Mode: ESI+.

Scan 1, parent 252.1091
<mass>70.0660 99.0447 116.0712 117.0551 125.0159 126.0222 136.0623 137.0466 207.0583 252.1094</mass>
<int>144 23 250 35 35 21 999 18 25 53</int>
<label>"" "C5H7O2+" "" "C5H9O3+" "" "" "C5H6N5+" "" "" "precursor"</label>
Annotation?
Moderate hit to Deoxyadenosine, Nc1ncnc2c1ncn2C1CC(O)C(CO)O1; C10H13N5O3 as [M+H]+. The formula is firmer than the structure. Could also be 5'-deoxyadenosine (CC1OC(n2cnc3c(N)ncnc32)C(O)C1O). Retention time: 0.4 min.

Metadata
Source: Mus musculus
MS platform: Q Exactive Plus
Preparation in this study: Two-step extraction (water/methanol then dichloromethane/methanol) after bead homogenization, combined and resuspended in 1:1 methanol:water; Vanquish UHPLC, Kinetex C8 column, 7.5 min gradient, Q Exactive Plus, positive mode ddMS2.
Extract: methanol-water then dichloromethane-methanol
Treatment: influenza A virus infection
Method: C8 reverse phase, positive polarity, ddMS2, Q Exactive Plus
Latitude and longitude as deposited: 35.19 N, 97.44 W
Material: lung tissue
Health: influenza
Study: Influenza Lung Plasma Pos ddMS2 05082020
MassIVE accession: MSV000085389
